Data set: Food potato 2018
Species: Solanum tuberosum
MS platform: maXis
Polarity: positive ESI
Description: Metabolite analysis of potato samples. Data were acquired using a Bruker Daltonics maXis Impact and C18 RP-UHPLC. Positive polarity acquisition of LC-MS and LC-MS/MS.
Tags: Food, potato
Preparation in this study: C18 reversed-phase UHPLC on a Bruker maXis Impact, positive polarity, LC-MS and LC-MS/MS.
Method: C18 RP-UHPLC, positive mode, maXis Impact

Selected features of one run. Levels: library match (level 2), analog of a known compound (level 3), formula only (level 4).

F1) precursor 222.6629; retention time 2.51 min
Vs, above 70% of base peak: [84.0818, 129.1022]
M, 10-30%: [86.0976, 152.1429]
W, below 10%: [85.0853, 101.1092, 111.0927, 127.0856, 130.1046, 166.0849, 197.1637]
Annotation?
No confident match or formula.

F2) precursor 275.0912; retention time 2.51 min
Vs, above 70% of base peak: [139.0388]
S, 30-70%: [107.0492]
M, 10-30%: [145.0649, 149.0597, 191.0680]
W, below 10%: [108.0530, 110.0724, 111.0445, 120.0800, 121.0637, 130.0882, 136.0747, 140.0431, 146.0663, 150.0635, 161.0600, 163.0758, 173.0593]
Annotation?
Level 2: Afzelechin | C15H14O5 | [M+H]+ | Oc1ccc(C2Oc3cc(O)cc(O)c3CC2O)cc1. (Phenylpropanoids and polyketides / Flavonoids).
Annotated peaks: m/z 107.0492 C7H7O+ hydroxybenzyl; m/z 111.0445 C6H7O2+; m/z 139.0388 C7H7O3+; m/z 145.0649 C10H9O+; m/z 149.0597 C9H9O2+; m/z 161.0600 C10H9O2+; m/z 163.0758 C10H11O2+; m/z 173.0593 C11H9O2+

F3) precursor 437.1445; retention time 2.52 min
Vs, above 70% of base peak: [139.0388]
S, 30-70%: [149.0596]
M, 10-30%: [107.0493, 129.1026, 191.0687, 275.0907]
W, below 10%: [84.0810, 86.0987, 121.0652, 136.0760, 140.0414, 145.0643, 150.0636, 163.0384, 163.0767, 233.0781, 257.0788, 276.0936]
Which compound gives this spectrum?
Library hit: OCC1OC(Oc2cc(O)c3c(c2)OC(c2ccc(O)cc2)C(O)C3)C(O)C(O)C1O; C21H24O10; [M+H]+. Regioisomers cannot be ruled out by MS2. Belongs to Phenylpropanoids and polyketides > Flavonoids.
Annotated peaks: m/z 107.0493 C7H7O+; m/z 121.0652 C8H9O+; m/z 139.0388 C7H7O3+; m/z 145.0643 C10H9O+; m/z 149.0596 C9H9O2+; m/z 163.0384 C9H7O3+; m/z 275.0907 C15H15O5+

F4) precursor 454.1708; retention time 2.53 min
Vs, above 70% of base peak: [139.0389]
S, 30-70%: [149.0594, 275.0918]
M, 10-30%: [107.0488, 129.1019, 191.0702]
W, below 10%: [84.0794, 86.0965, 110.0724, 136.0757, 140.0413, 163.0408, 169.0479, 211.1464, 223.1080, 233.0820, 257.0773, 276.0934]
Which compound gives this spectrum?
Ion formula C21H28NO10+; adduct and structure open. Likely class: Flavonoids.
Annotated peaks: m/z 107.0488 C7H7O+; m/z 139.0389 C7H7O3+; m/z 149.0594 C9H9O2+; m/z 191.0702 C11H11O3+; m/z 233.0820 C13H13O4+; m/z 275.0918 C15H15O5+

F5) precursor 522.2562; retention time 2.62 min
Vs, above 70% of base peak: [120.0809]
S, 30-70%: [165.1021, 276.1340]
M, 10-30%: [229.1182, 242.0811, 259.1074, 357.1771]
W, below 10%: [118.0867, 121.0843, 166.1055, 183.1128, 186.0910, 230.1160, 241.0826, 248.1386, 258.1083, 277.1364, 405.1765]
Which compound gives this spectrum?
Ion C24H36N5O8+, likely [M+H]+ of C24H35N5O8; structure open.
Candidates for C24H35N5O8 [M+H]+, with the chance of each: 0.21 CC(C)C(NC(=O)C(CCC(=O)O)NC(=O)C(CCC(N)=O)NC(=O)C(N)Cc1ccccc1)C(=O)O (in silico); 0.79 something else
Annotated peaks: m/z 118.0867 C5H12NO2+; m/z 165.1021 C9H13N2O+; m/z 183.1128 C9H15N2O2+; m/z 186.0910 C12H12NO+; m/z 229.1182 C10H17N2O4+; m/z 241.0826 C10H13N2O5+; m/z 242.0811 C14H12NO3+; m/z 248.1386 C13H18N3O2+; m/z 258.1083 C10H16N3O5+; m/z 259.1074 C14H15N2O3+; m/z 276.1340 C14H18N3O3+; m/z 357.1771 C15H25N4O6+; m/z 405.1765 C19H25N4O6+

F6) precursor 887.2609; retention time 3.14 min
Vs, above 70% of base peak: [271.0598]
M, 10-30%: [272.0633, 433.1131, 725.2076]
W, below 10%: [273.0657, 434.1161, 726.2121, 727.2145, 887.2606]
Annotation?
Ion C42H47O21+, likely [M]+ of C42H47O21; structure open.
Candidates for C42H47O21 [M]+, with the chance of each: 0.46 Pelargonidin 3-(4'''-p-coumarylrutinoside)-5-glucoside, CC1OC(OCC2OC(Oc3cc4c(OC5OC(CO)C(O)C(O)C5O)cc(O)cc4[o+]c3-c3ccc(O)cc3)C(O)C(O)C2O)C(O)C(O)C1OC(=O)C=Cc1ccc(O)cc1; 0.54 something else
Annotated peaks: m/z 271.0598 C15H11O5+; m/z 433.1131 C21H21O10+; m/z 725.2076 C36H37O16+; m/z 887.2606 C42H47O21+ (precursor)

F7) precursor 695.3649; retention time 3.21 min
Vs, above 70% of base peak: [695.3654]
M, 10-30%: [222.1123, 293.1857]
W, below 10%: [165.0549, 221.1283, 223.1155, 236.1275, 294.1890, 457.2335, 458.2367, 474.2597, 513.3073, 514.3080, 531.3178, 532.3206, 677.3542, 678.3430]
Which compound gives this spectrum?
Ion C37H51N4O9+, likely [M+H]+ of C37H50N4O9; structure open. Likely class: Phenols.
Candidates for C37H50N4O9 [M+H]+, with the chance of each: 0.19 NCCCN(CCCCN(CCCNC(=O)CCc1ccc(O)c(O)c1)C(=O)CCc1ccc(O)c(O)c1)C(=O)CCc1ccc(O)c(O)c1; 0.19 O=C(CCc1ccc(O)c(O)c1)NCCCNCCCCN(CCCNC(=O)CCc1ccc(O)c(O)c1)C(=O)CCc1ccc(O)c(O)c1 (in silico); 0.62 something else
Annotated peaks: m/z 221.1283 C12H17N2O2+; m/z 222.1123 C12H16NO3+; m/z 293.1857 C16H25N2O3+; m/z 457.2335 C25H33N2O6+; m/z 474.2597 C25H36N3O6+; m/z 531.3178 C28H43N4O6+; m/z 695.3654 C37H51N4O9+ (precursor)

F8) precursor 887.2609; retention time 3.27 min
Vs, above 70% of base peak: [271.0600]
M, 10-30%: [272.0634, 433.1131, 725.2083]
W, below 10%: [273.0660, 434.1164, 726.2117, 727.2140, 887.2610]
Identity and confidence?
Ion C42H47O21+, likely [M]+ of C42H47O21; structure open.
Candidates for C42H47O21 [M]+, with the chance of each: 0.46 Pelargonidin 3-(4'''-p-coumarylrutinoside)-5-glucoside, CC1OC(OCC2OC(Oc3cc4c(OC5OC(CO)C(O)C(O)C5O)cc(O)cc4[o+]c3-c3ccc(O)cc3)C(O)C(O)C2O)C(O)C(O)C1OC(=O)C=Cc1ccc(O)cc1; 0.54 something else
Annotated peaks: m/z 271.0600 C15H11O5+; m/z 433.1131 C21H21O10+; m/z 725.2083 C36H37O16+; m/z 887.2610 C42H47O21+ (precursor)

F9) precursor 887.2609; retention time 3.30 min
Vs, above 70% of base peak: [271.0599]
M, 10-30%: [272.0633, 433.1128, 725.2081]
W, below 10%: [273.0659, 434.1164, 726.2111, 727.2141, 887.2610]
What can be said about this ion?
Ion C42H47O21+, likely [M]+ of C42H47O21; structure open.
Candidates for C42H47O21 [M]+, with the chance of each: 0.46 Pelargonidin 3-(4'''-p-coumarylrutinoside)-5-glucoside, CC1OC(OCC2OC(Oc3cc4c(OC5OC(CO)C(O)C(O)C5O)cc(O)cc4[o+]c3-c3ccc(O)cc3)C(O)C(O)C2O)C(O)C(O)C1OC(=O)C=Cc1ccc(O)cc1; 0.54 something else
Annotated peaks: m/z 271.0599 C15H11O5+; m/z 433.1128 C21H21O10+; m/z 725.2081 C36H37O16+; m/z 887.2610 C42H47O21+ (precursor)
